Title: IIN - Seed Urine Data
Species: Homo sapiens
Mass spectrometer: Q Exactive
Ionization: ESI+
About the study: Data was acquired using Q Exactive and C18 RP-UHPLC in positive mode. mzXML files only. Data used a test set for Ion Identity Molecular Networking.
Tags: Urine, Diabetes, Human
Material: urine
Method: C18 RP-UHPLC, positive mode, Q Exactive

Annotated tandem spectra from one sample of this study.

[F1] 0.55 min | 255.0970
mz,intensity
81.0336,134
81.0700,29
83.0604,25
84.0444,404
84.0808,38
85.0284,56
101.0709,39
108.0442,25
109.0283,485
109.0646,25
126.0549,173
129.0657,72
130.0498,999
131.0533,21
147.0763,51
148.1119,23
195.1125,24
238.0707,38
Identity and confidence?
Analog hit: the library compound | CC=CC=CC(=O)NC(CCC(N)=O)C(=O)O | [M+H]+ | delta +13.9793 | +O -H2. Ion C11H15N2O5+, neutral C11H14N2O5. Most simply CH2 oxidized to a carbonyl, position undetermined. The formula is firmer than the structure.
Assigned peaks: 81.0336 C5H5O+; 81.0700 C6H9+; 83.0604 C4H7N2+; 84.0444 C4H6NO+; 85.0284 C4H5O2+; 101.0709 C4H9N2O+; 109.0283 C6H5O2+; 109.0646 C7H9O+; 126.0549 C6H8NO2+; 129.0657 C5H9N2O2+; 130.0498 C5H8NO3+; 147.0763 C5H11N2O3+; 238.0707 C11H12NO5+

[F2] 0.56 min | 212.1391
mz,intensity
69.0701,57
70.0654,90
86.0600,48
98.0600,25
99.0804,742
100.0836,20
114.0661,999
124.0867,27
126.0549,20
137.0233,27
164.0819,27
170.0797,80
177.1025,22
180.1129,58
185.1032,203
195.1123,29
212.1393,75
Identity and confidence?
The ion is C10H18N3O2+.
Assigned peaks: 69.0701 C5H9+; 70.0654 C4H8N+; 86.0600 C4H8NO+; 99.0804 C6H11O+; 114.0661 C4H8N3O+; 180.1129 C9H14N3O+; 212.1393 C10H18N3O2+ (precursor)

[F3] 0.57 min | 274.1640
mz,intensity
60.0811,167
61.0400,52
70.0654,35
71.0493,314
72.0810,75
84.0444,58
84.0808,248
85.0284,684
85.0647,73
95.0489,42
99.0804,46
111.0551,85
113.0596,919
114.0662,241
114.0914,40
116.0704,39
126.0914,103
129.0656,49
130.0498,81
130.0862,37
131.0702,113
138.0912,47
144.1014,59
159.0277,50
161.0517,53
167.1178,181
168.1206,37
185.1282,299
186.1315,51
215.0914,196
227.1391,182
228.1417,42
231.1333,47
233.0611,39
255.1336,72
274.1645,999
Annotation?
Fragments are those of a acylcarnitine. Mass fits CAR 6:1;O, C13H23NO5, as [M+H]+.
Assigned peaks: 60.0811 C3H10N+; 71.0493 C4H7O+; 72.0810 C4H10N+; 84.0444 C4H6NO+; 84.0808 C5H10N+; 85.0284 C4H5O2+; 85.0647 C5H9O+; 95.0489 C6H7O+; 99.0804 C6H11O+; 113.0596 C6H9O2+; 114.0914 C6H12NO+; 126.0914 C7H12NO+; 130.0498 C5H8NO3+; 131.0702 C6H11O3+; 138.0912 C8H12NO+; 144.1014 C7H14NO2+; 215.0914 C10H15O5+; 274.1645 C13H24NO5+ (precursor)

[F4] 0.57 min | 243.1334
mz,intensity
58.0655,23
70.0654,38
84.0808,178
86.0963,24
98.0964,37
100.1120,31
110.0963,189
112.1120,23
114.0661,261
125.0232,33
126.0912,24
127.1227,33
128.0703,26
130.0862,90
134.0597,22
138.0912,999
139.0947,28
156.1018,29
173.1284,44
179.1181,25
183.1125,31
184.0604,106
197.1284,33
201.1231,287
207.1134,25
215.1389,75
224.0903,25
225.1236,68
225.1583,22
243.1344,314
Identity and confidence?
C11H19N2O4+; most likely C11H18N2O4 as [M+H]+. No structure assigned.
Assigned peaks: 84.0808 C5H10N+; 110.0963 C7H12N+; 130.0862 C6H12NO2+; 138.0912 C8H12NO+; 173.1284 C8H17N2O2+; 184.0604 C8H10NO4+; 201.1231 C9H17N2O3+; 215.1389 C10H19N2O3+; 225.1236 C11H17N2O3+; 243.1344 C11H19N2O4+ (precursor)
Candidates for C11H18N2O4 [M+H]+, with the chance of each: 0.43 Naepl, CC(=O)NC(CCCCNC=CC=O)C(=O)O; 0.57 something else

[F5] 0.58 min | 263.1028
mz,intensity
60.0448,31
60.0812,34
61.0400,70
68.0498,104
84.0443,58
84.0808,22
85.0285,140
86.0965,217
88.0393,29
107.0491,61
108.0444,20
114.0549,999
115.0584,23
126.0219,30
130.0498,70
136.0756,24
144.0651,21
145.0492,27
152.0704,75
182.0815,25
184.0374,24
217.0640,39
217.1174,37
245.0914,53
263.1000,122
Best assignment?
The ion is C13H15N2O4+.
Assigned peaks: 68.0498 C4H6N+; 84.0443 C4H6NO+; 85.0285 C4H5O2+; 107.0491 C7H7O+; 114.0549 C5H8NO2+; 130.0498 C5H8NO3+; 152.0704 C8H10NO2+; 245.0914 C13H13N2O3+; 263.1000 C13H15N2O4+ (precursor)

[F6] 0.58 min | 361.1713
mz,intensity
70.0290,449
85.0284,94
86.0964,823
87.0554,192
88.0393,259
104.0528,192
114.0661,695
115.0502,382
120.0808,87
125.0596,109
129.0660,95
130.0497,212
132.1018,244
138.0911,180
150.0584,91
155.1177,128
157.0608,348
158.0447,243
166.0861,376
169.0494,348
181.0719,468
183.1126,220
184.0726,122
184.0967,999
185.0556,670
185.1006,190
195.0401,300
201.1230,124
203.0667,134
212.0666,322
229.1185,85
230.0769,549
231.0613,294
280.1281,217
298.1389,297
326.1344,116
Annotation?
C14H25N4O7+; most likely C14H24N4O7 as [M+H]+. No structure assigned.
Assigned peaks: 70.0290 C3H4NO+; 85.0284 C4H5O2+; 86.0964 C5H12N+; 87.0554 C3H7N2O+; 88.0393 C3H6NO2+; 114.0661 C4H8N3O+; 115.0502 C4H7N2O2+; 120.0808 C8H10N+; 125.0596 C7H9O2+; 129.0660 C5H9N2O2+; 130.0497 C5H8NO3+; 132.1018 C6H14NO2+; 138.0911 C8H12NO+; 155.1177 C8H15N2O+; 157.0608 C6H9N2O3+; 158.0447 C6H8NO4+; 166.0861 C9H12NO2+; 169.0494 C8H9O4+; 181.0719 C7H9N4O2+; 183.1126 C9H15N2O2+; 184.0967 C9H14NO3+; 185.0556 C7H9N2O4+; 195.0401 C8H7N2O4+; 201.1230 C9H17N2O3+; 203.0667 C7H11N2O5+; 212.0666 C8H10N3O4+; 229.1185 C10H17N2O4+; 230.0769 C8H12N3O5+; 231.0613 C8H11N2O6+; 280.1281 C13H18N3O4+; 298.1389 C13H20N3O5+; 326.1344 C14H20N3O6+

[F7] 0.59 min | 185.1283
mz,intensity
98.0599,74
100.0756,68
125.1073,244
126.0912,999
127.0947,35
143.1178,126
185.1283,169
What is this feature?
The ion is C9H17N2O2+.
Assigned peaks: 98.0599 C5H8NO+; 100.0756 C5H10NO+; 125.1073 C7H13N2+; 126.0912 C7H12NO+; 143.1178 C7H15N2O+; 185.1283 C9H17N2O2+ (precursor)

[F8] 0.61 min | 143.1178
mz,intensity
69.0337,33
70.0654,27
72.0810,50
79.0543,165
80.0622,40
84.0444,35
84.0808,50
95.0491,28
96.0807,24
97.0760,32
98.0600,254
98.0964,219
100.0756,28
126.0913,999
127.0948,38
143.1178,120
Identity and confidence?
The ion is C7H15N2O+. Possibly formed in the source.
Assigned peaks: 72.0810 C4H10N+; 79.0543 C6H7+; 84.0808 C5H10N+; 98.0600 C5H8NO+; 98.0964 C6H12N+; 126.0913 C7H12NO+; 143.1178 C7H15N2O+ (precursor)

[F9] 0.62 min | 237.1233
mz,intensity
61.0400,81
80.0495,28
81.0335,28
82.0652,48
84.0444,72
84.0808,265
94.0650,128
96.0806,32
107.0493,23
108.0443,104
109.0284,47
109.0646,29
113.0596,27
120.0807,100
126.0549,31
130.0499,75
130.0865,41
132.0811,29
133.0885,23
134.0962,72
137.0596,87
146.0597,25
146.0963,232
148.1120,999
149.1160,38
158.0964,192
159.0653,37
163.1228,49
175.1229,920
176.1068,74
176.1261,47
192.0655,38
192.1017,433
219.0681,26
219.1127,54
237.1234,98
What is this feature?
The ion is C12H17N2O3+.
Assigned peaks: 82.0652 C5H8N+; 84.0444 C4H6NO+; 84.0808 C5H10N+; 94.0650 C6H8N+; 108.0443 C6H6NO+; 109.0284 C6H5O2+; 120.0807 C8H10N+; 130.0499 C5H8NO3+; 130.0865 C6H12NO2+; 134.0962 C9H12N+; 137.0596 C8H9O2+; 146.0963 C10H12N+; 148.1120 C10H14N+; 158.0964 C11H12N+; 163.1228 C10H15N2+; 175.1229 C11H15N2+; 176.1068 C11H14NO+; 192.1017 C11H14NO2+; 219.1127 C12H15N2O2+; 237.1234 C12H17N2O3+ (precursor)
Candidates for C12H18N2O4 [M+H-H2O]+, with the chance of each: 0.25 pyrraline, NC(CCCCn1c(C=O)ccc1CO)C(=O)O; 0.75 something else

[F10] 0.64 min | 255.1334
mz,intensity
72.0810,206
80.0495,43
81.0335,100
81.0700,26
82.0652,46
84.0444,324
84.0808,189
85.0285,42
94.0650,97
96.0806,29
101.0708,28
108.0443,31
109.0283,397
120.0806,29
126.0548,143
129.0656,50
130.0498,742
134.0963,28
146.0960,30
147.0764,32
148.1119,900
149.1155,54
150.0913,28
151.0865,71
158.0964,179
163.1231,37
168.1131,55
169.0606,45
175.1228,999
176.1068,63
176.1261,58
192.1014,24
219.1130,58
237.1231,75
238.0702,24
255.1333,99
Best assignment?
C12H19N2O4+; most likely C12H18N2O4 as [M+H]+. No structure assigned.
Assigned peaks: 72.0810 C4H10N+; 80.0495 C5H6N+; 81.0335 C5H5O+; 82.0652 C5H8N+; 84.0444 C4H6NO+; 84.0808 C5H10N+; 85.0285 C4H5O2+; 94.0650 C6H8N+; 109.0283 C6H5O2+; 126.0548 C6H8NO2+; 129.0656 C5H9N2O2+; 130.0498 C5H8NO3+; 148.1119 C10H14N+; 151.0865 C8H11N2O+; 158.0964 C11H12N+; 169.0606 C7H9N2O3+; 175.1228 C11H15N2+; 176.1068 C11H14NO+; 219.1130 C12H15N2O2+; 237.1231 C12H17N2O3+; 255.1333 C12H19N2O4+ (precursor)
Candidates for C12H18N2O4 [M+H]+, with the chance of each: 0.21 pyrraline, NC(CCCCn1c(C=O)ccc1CO)C(=O)O; 0.03 CCC=CC=CC(=O)NC(CCC(N)=O)C(=O)O (in silico); 0.76 something else

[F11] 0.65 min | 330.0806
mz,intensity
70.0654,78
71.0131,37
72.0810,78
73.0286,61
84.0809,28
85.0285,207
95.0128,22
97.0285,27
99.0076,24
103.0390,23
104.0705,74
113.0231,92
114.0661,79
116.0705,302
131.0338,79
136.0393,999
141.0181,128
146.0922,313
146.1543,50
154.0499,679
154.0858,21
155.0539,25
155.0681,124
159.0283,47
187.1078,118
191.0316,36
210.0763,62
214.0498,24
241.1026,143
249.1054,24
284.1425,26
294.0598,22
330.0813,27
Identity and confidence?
C13H16NO9+; most likely C13H15NO9 as [M+H]+. No structure assigned.
Assigned peaks: 70.0654 C4H8N+; 72.0810 C4H10N+; 73.0286 C3H5O2+; 85.0285 C4H5O2+; 104.0705 C4H10NO2+; 113.0231 C5H5O3+; 116.0705 C5H10NO2+; 131.0338 C5H7O4+; 136.0393 C7H6NO2+; 141.0181 C6H5O4+; 154.0499 C7H8NO3+; 159.0283 C6H7O5+; 210.0763 C10H12NO4+; 330.0813 C13H16NO9+ (precursor)

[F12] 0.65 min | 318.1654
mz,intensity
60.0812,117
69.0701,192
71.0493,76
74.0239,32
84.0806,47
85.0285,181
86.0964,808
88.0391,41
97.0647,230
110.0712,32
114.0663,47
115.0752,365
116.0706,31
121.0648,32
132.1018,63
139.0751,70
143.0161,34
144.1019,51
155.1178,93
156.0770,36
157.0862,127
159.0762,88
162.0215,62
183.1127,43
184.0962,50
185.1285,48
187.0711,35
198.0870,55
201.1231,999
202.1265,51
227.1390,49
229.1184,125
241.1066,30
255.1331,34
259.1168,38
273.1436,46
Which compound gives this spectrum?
C13H24N3O6+; most likely C13H23N3O6 as [M+H]+. No structure assigned.
Assigned peaks: 60.0812 C3H10N+; 69.0701 C5H9+; 71.0493 C4H7O+; 84.0806 C5H10N+; 85.0285 C4H5O2+; 86.0964 C5H12N+; 88.0391 C3H6NO2+; 97.0647 C6H9O+; 114.0663 C4H8N3O+; 115.0752 C6H11O2+; 132.1018 C6H14NO2+; 139.0751 C8H11O2+; 144.1019 C7H14NO2+; 155.1178 C8H15N2O+; 157.0862 C8H13O3+; 159.0762 C6H11N2O3+; 183.1127 C9H15N2O2+; 184.0962 C9H14NO3+; 185.1285 C9H17N2O2+; 198.0870 C8H12N3O3+; 201.1231 C9H17N2O3+; 227.1390 C11H19N2O3+; 229.1184 C10H17N2O4+; 273.1436 C12H21N2O5+
